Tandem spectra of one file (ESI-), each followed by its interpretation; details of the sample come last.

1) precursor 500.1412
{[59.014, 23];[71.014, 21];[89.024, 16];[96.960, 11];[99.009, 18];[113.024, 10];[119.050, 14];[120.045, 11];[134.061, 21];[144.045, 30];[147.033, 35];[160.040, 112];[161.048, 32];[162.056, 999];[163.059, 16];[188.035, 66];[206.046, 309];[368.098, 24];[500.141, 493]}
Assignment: C21H26NO13-; most likely C21H27NO13 as [M-H]-. No structure assigned. Class: Indoles and derivatives. Estimated probability 0.99. Collision energy 27.5.
Chance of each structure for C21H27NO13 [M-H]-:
- O=C(O)CC1C(=O)Nc2c(OC3OC(CO)C(O)C(O)C3OC3OCC(O)(CO)C3O)cccc21 (in silico) 10%
- other 90%
Fragment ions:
- m/z 160.040 C9H6NO2-
- m/z 162.056 C9H8NO2-
- m/z 188.035 C10H6NO3-
- m/z 206.046 C10H8NO4-
- m/z 500.141 C21H26NO13- precursor

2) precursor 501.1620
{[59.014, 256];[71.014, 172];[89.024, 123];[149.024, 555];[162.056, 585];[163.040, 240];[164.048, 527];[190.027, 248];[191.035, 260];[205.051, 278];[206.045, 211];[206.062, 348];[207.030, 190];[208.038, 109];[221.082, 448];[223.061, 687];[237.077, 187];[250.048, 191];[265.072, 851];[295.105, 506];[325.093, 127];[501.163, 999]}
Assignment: C22H29O13-; most likely C22H30O13 as [M-H]-. No structure assigned. Estimated probability 0.97. Collision energy 27.5.
Chance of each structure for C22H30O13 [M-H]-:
- COc1cc(C=CC(=O)OCC2OC(OC(C)(CCO)C(=O)O)C(O)C(O)C2O)cc(OC)c1O (in silico) 7%
- COc1cc(C=CC(=O)OCC2OC(OC(C)(C)C(O)C(=O)O)C(O)C(O)C2O)cc(OC)c1O (in silico) 3%
- other 90%
Fragment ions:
- m/z 59.014 C2H3O2-
- m/z 71.014 C3H3O2-
- m/z 89.024 C3H5O3-
- m/z 149.024 C8H5O3-
- m/z 163.040 C9H7O3-
- m/z 164.048 C9H8O3-•
- m/z 190.027 C10H6O4-•
- m/z 191.035 C10H7O4-
- m/z 205.051 C11H9O4-
- m/z 207.030 C10H7O5-
- m/z 208.038 C10H8O5-•
- m/z 221.082 C12H13O4-
- m/z 223.061 C11H11O5-
- m/z 237.077 C12H13O5-
- m/z 250.048 C12H10O6-•
- m/z 265.072 C13H13O6-
- m/z 325.093 C15H17O8-
- m/z 501.163 C22H29O13- precursor

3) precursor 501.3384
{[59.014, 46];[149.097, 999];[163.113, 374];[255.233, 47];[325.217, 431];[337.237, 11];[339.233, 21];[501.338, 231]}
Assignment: C34H45O3-; most likely C34H46O3 as [M-H]-. No structure assigned. Class: Benzene and substituted derivatives. Estimated probability 0.96. Collision energy 27.5.
Chance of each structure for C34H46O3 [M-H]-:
- Cc1cc(Cc2cc(C(C)(C)C)cc(Cc3cc(C)cc(C(C)(C)C)c3O)c2O)c(O)c(C(C)(C)C)c1 42%
- Cc1cc(C(C)(C)C)cc(Cc2cc(C(C)(C)C)cc(Cc3cc(C(C)(C)C)cc(C)c3O)c2O)c1O 29%
- Cc1cc(Cc2ccc(C(C)(C)C)c(Cc3cc(C)cc(C(C)(C)C)c3O)c2O)c(O)c(C(C)(C)C)c1 4%
- other 25%
Fragment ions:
- m/z 59.014 C2H3O2-
- m/z 149.097 C10H13O-
- m/z 163.113 C11H15O-
- m/z 255.233 C16H31O2-
- m/z 325.217 C22H29O2-
- m/z 501.338 C34H45O3- precursor

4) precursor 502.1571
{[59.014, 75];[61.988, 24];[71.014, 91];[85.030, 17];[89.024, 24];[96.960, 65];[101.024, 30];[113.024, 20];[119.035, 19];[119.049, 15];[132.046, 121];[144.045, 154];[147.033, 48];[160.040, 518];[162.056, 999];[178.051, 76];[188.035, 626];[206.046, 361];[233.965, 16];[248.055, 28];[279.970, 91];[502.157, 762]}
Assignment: Best ion formula, uncertain: C21H28NO13-. Estimated probability 0.87. Collision energy 27.5.
Fragment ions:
- m/z 59.014 C2H3O2-
- m/z 71.014 C3H3O2-
- m/z 132.046 C8H6NO-
- m/z 144.045 C9H6NO-
- m/z 160.040 C9H6NO2-
- m/z 162.056 C9H8NO2-
- m/z 178.051 C9H8NO3-
- m/z 188.035 C10H6NO3-
- m/z 206.046 C10H8NO4-
- m/z 502.157 C21H28NO13- precursor

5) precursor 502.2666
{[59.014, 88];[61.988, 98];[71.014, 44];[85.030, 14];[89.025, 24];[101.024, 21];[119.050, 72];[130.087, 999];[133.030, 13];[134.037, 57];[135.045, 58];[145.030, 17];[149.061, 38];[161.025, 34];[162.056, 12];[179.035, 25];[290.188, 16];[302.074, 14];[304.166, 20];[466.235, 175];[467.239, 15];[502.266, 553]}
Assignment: C24H40NO10-; most likely C24H41NO10 as [M-H]-. No structure assigned. Estimated probability 0.93. Collision energy 27.5.
Fragment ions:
- m/z 59.014 C2H3O2-
- m/z 71.014 C3H3O2-
- m/z 119.050 C8H7O-
- m/z 130.087 C6H12NO2-
- m/z 135.045 C8H7O2-
- m/z 502.266 C24H40NO10- precursor

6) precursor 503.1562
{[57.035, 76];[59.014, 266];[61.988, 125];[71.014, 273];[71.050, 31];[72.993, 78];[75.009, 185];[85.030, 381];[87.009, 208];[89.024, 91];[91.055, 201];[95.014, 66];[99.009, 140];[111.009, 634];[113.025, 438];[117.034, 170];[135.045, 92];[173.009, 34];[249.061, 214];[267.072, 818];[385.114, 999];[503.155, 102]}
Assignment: Best ion formula, uncertain: C25H27O11-. Estimated probability 0.51. Collision energy 27.5.
Fragment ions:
- m/z 57.035 C3H5O-
- m/z 59.014 C2H3O2-
- m/z 71.014 C3H3O2-
- m/z 72.993 C2HO3-
- m/z 75.009 C2H3O3-
- m/z 85.030 C4H5O2-
- m/z 87.009 C3H3O3-
- m/z 89.024 C3H5O3-
- m/z 91.055 C7H7-
- m/z 95.014 C5H3O2-
- m/z 99.009 C4H3O3-
- m/z 111.009 C5H3O3-
- m/z 113.025 C5H5O3-
- m/z 117.034 C8H5O-
- m/z 135.045 C8H7O2-
- m/z 249.061 C9H13O8-
- m/z 267.072 C9H15O9-
- m/z 385.114 C17H21O10-
- m/z 503.155 C25H27O11- precursor

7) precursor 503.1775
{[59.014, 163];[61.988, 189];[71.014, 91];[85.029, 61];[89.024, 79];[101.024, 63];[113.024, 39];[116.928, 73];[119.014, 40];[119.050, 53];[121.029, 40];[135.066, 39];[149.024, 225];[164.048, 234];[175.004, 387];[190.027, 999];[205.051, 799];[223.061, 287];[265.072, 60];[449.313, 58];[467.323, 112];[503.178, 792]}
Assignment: The ion is C22H31O13-. Class: Fatty Acyls. Estimated probability 1.00. Collision energy 27.5.
Fragment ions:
- m/z 59.014 C2H3O2-
- m/z 71.014 C3H3O2-
- m/z 85.029 C4H5O2-
- m/z 89.024 C3H5O3-
- m/z 101.024 C4H5O3-
- m/z 119.050 C8H7O-
- m/z 121.029 C7H5O2-
- m/z 149.024 C8H5O3-
- m/z 164.048 C9H8O3-•
- m/z 190.027 C10H6O4-•
- m/z 205.051 C11H9O4-
- m/z 223.061 C11H11O5-
- m/z 265.072 C13H13O6-
- m/z 503.178 C22H31O13- precursor

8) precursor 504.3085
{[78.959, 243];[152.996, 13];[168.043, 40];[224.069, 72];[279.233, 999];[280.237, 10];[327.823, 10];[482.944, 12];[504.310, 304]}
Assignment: C25H47NO7P-; most likely C25H48NO7P as [M-H]-. No structure assigned. Class: Glycerophospholipids. Estimated probability 0.99. Collision energy 27.5.
Chance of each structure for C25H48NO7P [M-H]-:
- CCCCCC=CCC=CCCCCCCCC(=O)OCC(O)COP(=O)(O)OCCN(C)C (in silico) 13%
- CCCCCC=CCC=CCCCCCCCC(=O)OC(CO)COP(=O)(O)OCCN(C)C 13%
- other 74%
Fragment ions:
- m/z 78.959 O3P-
- m/z 168.043 C4H11NO4P-
- m/z 224.069 C7H15NO5P-
- m/z 279.233 C18H31O2-
- m/z 504.310 C25H47NO7P- precursor

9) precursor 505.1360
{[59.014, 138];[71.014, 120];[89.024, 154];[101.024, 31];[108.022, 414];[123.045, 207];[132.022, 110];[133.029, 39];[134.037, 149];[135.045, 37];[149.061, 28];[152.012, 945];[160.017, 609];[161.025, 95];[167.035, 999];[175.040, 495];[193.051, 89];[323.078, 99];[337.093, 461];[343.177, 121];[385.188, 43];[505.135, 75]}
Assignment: The ion is C24H25O12-. Class: Tannins. Estimated probability 0.99. Collision energy 27.5.
Fragment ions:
- m/z 59.014 C2H3O2-
- m/z 71.014 C3H3O2-
- m/z 89.024 C3H5O3-
- m/z 108.022 C6H4O2-•
- m/z 123.045 C7H7O2-
- m/z 134.037 C8H6O2-•
- m/z 152.012 C7H4O4-•
- m/z 161.025 C9H5O3-
- m/z 167.035 C8H7O4-
- m/z 175.040 C10H7O3-
- m/z 193.051 C10H9O4-
- m/z 337.093 C16H17O8-
- m/z 505.135 C24H25O12- precursor

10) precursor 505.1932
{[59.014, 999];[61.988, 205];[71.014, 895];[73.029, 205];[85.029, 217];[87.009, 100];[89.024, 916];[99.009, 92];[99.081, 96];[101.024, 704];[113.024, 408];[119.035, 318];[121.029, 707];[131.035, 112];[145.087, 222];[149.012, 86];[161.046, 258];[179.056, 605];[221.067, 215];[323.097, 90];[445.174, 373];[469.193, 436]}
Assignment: The ion is C22H33O13-. Estimated probability 1.00. Collision energy 27.5.
Fragment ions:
- m/z 59.014 C2H3O2-
- m/z 71.014 C3H3O2-
- m/z 73.029 C3H5O2-
- m/z 85.029 C4H5O2-
- m/z 87.009 C3H3O3-
- m/z 89.024 C3H5O3-
- m/z 99.009 C4H3O3-
- m/z 99.081 C6H11O-
- m/z 101.024 C4H5O3-
- m/z 113.024 C5H5O3-
- m/z 119.035 C4H7O4-
- m/z 121.029 C7H5O2-
- m/z 131.035 C5H7O4-
- m/z 145.087 C7H13O3-
- m/z 161.046 C6H9O5-
- m/z 179.056 C6H11O6-
- m/z 221.067 C8H13O7-
- m/z 323.097 C12H19O10-

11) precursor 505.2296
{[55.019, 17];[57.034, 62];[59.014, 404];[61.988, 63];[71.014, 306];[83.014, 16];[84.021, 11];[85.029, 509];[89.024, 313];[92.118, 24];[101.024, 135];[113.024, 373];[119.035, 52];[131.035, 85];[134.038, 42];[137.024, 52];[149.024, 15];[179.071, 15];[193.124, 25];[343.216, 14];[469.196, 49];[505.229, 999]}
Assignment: The ion is C23H37O12-. Estimated probability 1.00. Collision energy 27.5.
Fragment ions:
- m/z 57.034 C3H5O-
- m/z 59.014 C2H3O2-
- m/z 71.014 C3H3O2-
- m/z 85.029 C4H5O2-
- m/z 89.024 C3H5O3-
- m/z 101.024 C4H5O3-
- m/z 113.024 C5H5O3-
- m/z 119.035 C4H7O4-
- m/z 131.035 C5H7O4-
- m/z 137.024 C7H5O3-
- m/z 193.124 C12H17O2-
- m/z 505.229 C23H37O12- precursor

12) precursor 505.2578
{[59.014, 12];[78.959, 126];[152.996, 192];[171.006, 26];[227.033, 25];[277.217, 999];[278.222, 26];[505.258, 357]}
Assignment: Level 3: LPG 18:3 | C24H43O9P | [M-H]-. Collision energy 27.5.
Fragment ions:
- m/z 78.959 O3P-
- m/z 152.996 C3H6O5P-
- m/z 277.217 C18H29O2-
- m/z 505.258 C24H42O9P- precursor

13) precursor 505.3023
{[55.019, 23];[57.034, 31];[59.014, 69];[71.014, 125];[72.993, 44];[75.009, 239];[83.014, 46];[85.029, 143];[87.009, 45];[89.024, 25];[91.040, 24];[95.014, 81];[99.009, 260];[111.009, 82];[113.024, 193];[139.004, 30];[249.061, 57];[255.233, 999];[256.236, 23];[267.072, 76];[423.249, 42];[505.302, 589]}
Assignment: C25H45O10-; most likely C25H46O10 as [M-H]-. No structure assigned. Class: Fatty Acyls. Estimated probability 0.98. Collision energy 27.5.
Chance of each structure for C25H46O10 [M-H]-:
- CCCCCCCCCCCCCCCC(=O)OCC(O)COC1OC(C(=O)O)C(O)C(O)C1O (in silico) 9%
- CCCCCCCCCCCCCCCC(=O)OCC(CO)OC1OC(C(=O)O)C(O)C(O)C1O (in silico) 5%
- other 86%
Fragment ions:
- m/z 59.014 C2H3O2-
- m/z 71.014 C3H3O2-
- m/z 72.993 C2HO3-
- m/z 75.009 C2H3O3-
- m/z 83.014 C4H3O2-
- m/z 85.029 C4H5O2-
- m/z 87.009 C3H3O3-
- m/z 95.014 C5H3O2-
- m/z 99.009 C4H3O3-
- m/z 111.009 C5H3O3-
- m/z 113.024 C5H5O3-
- m/z 249.061 C9H13O8-
- m/z 255.233 C16H31O2-
- m/z 267.072 C9H15O9-
- m/z 505.302 C25H45O10- precursor

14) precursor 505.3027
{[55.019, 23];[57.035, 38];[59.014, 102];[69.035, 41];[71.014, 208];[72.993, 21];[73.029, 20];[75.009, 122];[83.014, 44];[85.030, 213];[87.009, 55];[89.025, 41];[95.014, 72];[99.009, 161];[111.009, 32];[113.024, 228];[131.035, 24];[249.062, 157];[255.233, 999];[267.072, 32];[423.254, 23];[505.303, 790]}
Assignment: C25H45O10-; most likely C25H46O10 as [M-H]-. No structure assigned. Estimated probability 0.99. Collision energy 27.5.
Chance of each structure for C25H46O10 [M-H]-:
- CCCCCCCCCCCCCCCC(=O)OCC(O)COC1OC(C(=O)O)C(O)C(O)C1O (in silico) 9%
- CCCCCCCCCCCCCCCC(=O)OCC(CO)OC1OC(C(=O)O)C(O)C(O)C1O (in silico) 5%
- other 86%
Fragment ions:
- m/z 59.014 C2H3O2-
- m/z 69.035 C4H5O-
- m/z 71.014 C3H3O2-
- m/z 75.009 C2H3O3-
- m/z 83.014 C4H3O2-
- m/z 85.030 C4H5O2-
- m/z 87.009 C3H3O3-
- m/z 89.025 C3H5O3-
- m/z 95.014 C5H3O2-
- m/z 99.009 C4H3O3-
- m/z 113.024 C5H5O3-
- m/z 249.062 C9H13O8-
- m/z 255.233 C16H31O2-
- m/z 505.303 C25H45O10- precursor

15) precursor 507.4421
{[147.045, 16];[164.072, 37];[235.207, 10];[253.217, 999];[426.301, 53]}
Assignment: The ion is C32H59O4-. Estimated probability 0.98. Collision energy 27.5.
Fragment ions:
- m/z 253.217 C16H29O2-

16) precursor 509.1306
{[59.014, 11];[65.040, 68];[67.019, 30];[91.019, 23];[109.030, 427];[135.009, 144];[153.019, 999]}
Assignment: C23H25O13-; most likely C23H26O13 as [M-H]-. No structure assigned. Estimated probability 0.89. Collision energy 27.5.
Fragment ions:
- m/z 65.040 C5H5-
- m/z 109.030 C6H5O2-
- m/z 153.019 C7H5O4-

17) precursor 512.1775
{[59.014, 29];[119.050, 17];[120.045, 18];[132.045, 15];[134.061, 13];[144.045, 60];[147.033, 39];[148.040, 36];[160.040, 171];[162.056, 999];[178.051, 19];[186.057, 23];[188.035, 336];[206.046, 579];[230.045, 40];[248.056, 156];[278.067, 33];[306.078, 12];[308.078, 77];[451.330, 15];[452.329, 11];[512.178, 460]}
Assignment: Best ion formula, uncertain: C23H30NO12-. Estimated probability 0.65. Collision energy 27.5.
Fragment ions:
- m/z 144.045 C9H6NO-
- m/z 160.040 C9H6NO2-
- m/z 162.056 C9H8NO2-
- m/z 188.035 C10H6NO3-
- m/z 206.046 C10H8NO4-
- m/z 230.045 C12H8NO4-
- m/z 248.056 C12H10NO5-
- m/z 308.078 C14H14NO7-
- m/z 512.178 C23H30NO12- precursor

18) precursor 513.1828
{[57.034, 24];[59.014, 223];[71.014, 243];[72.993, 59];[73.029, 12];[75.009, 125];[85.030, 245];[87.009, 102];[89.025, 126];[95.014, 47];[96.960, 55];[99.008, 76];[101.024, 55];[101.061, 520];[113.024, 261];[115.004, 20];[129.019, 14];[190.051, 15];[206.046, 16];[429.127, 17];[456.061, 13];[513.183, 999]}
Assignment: Best ion formula, uncertain: C20H33O15-. Estimated probability 0.51. Collision energy 27.5.
Fragment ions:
- m/z 57.034 C3H5O-
- m/z 59.014 C2H3O2-
- m/z 71.014 C3H3O2-
- m/z 72.993 C2HO3-
- m/z 75.009 C2H3O3-
- m/z 85.030 C4H5O2-
- m/z 87.009 C3H3O3-
- m/z 89.025 C3H5O3-
- m/z 95.014 C5H3O2-
- m/z 99.008 C4H3O3-
- m/z 101.024 C4H5O3-
- m/z 101.061 C5H9O2-
- m/z 113.024 C5H5O3-
- m/z 513.183 C20H33O15- precursor

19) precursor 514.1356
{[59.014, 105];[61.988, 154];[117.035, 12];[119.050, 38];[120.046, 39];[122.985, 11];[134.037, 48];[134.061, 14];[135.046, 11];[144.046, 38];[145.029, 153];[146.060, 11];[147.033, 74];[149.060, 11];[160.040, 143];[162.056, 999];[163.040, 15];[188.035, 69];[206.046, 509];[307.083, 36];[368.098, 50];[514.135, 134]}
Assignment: The ion is C25H24NO11-. Estimated probability 1.00. Collision energy 27.5.
Fragment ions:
- m/z 59.014 C2H3O2-
- m/z 145.029 C9H5O2-
- m/z 160.040 C9H6NO2-
- m/z 162.056 C9H8NO2-
- m/z 188.035 C10H6NO3-
- m/z 206.046 C10H8NO4-
- m/z 368.098 C16H18NO9-
- m/z 514.135 C25H24NO11- precursor

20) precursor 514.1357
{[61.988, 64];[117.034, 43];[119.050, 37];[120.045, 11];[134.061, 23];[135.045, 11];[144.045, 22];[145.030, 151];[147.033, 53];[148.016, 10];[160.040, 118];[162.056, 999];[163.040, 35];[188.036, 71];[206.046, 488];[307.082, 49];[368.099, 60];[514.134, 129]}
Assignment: C25H24NO11-; most likely C25H25NO11 as [M-H]-. No structure assigned. Estimated probability 1.00. Collision energy 27.5.
Fragment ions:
- m/z 117.034 C8H5O-
- m/z 145.030 C9H5O2-
- m/z 160.040 C9H6NO2-
- m/z 162.056 C9H8NO2-
- m/z 188.036 C10H6NO3-
- m/z 206.046 C10H8NO4-
- m/z 307.082 C15H15O7-
- m/z 368.099 C16H18NO9-
- m/z 514.134 C25H24NO11- precursor

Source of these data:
Source given for the study: Zea mays
MS platform: Q Exactive
Data set: Reference metabolome of Zea mays, several tissues, redundant spectra removed
